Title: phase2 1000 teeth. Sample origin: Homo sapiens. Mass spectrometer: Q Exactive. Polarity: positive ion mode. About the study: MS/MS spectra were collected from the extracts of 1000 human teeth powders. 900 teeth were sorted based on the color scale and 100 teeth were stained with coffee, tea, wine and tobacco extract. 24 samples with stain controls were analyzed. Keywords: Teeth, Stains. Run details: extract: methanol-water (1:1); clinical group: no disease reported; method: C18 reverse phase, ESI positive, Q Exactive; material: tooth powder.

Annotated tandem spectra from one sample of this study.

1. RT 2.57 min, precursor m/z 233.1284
{"data": [[233.1284,100,"C13H17N2O2+ (precursor)"],[215.1180,32,"C13H15N2O+ (H2O lost)"],[113.0709,19,"C5H9N2O+ (C8H8O lost)"],[120.0809,4,"C8H10N+ (C5H7NO2 lost)"],[187.0865,2,"C11H11N2O+ (C2H6O lost)"],[114.0547,1,"C5H8NO2+ (C8H9N lost)"],[159.1041,1],[172.1118,1],[86.0965,1]]}
Interpretation: C13H17N2O2+; most likely C13H16N2O2 as [M+H]+. No structure assigned.

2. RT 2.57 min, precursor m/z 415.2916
{"data": [[86.0965,100,"C5H12N+"],[199.1805,51,"C11H23N2O+"],[227.1755,25,"C12H23N2O2+ (C8H16N2O3 lost)"],[189.1233,11,"C8H17N2O3+"],[302.2067,6,"C14H28N3O4+ (C6H11NO lost)"],[171.1127,6,"C8H15N2O2+"],[143.1179,6,"C7H15N2O+"],[132.1018,5,"C6H14NO2+"],[284.1964,4,"C14H26N3O3+ (C6H13NO2 lost)"]]}
Interpretation: C20H39N4O5+; most likely C20H38N4O5 as [M+H]+. No structure assigned. Likely class: Polypeptides.

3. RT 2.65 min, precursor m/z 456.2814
{"data": [[270.1812,100,"C13H24N3O3+ (C8H14N2O3 lost)"],[157.0973,93,"C7H13N2O2+"],[86.0965,83,"C5H12N+"],[129.1022,53,"C6H13N2O+"],[141.0659,41,"C6H9N2O2+"],[116.0706,38,"C5H10NO2+"],[187.1078,26,"C8H15N2O3+"],[254.1498,23,"C12H20N3O3+"],[341.2185,16,"C16H29N4O4+ (C5H9NO2 lost)"],[113.0710,16,"C5H9N2O+"]]}
Interpretation: C21H38N5O6+; most likely C21H37N5O6 as [M+H]+. No structure assigned.
Chance of each structure for C21H37N5O6 [M+H]+: CC(C)CC(NC(N)=O)C(=O)NC(CC(C)C)C(=O)NC(C)C(=O)N1CCCC1C(=O)O (in silico), p=11% | none of these, p=89%

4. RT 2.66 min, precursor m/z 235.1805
{"data": [[120.0808,100,"C8H10N+ (C6H13NO lost)"],[235.1815,23,"C14H23N2O+ (precursor)"],[88.1121,19,"C5H14N+ (C9H9NO lost)"],[158.0891,13],[86.0965,12,"C5H12N+ (C9H11NO lost)"],[157.0861,6],[98.0681,3]]}
Interpretation: C14H23N2O+; most likely C14H22N2O as [M+H]+. No structure assigned. Likely class: Carboxylic acids and derivatives.

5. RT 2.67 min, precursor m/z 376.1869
{"data": [[120.0808,100,"C8H10N+"],[211.1078,49,"C10H15N2O3+ (C9H11NO2 lost)"],[141.1022,32,"C7H13N2O+"],[166.0863,31,"C9H12NO2+"],[116.0707,26,"C5H10NO2+"],[233.1649,16,"C14H21N2O+ (C5H5NO4 lost)"],[86.0965,15,"C5H12N+"],[169.0971,7,"C8H13N2O2+"],[85.0398,4,"C3H5N2O+"],[376.1852,4,"C19H26N3O5+ (precursor)"]]}
Interpretation: C19H26N3O5+; most likely C19H25N3O5 as [M+H]+. No structure assigned. Likely class: Carboxylic acids and derivatives.
Chance of each structure for C19H25N3O5 [M+H]+: CC(C)CC1NC(=O)C(CC(=O)NC(Cc2ccccc2)C(=O)O)NC1=O (in silico), p=22% | none of these, p=78%
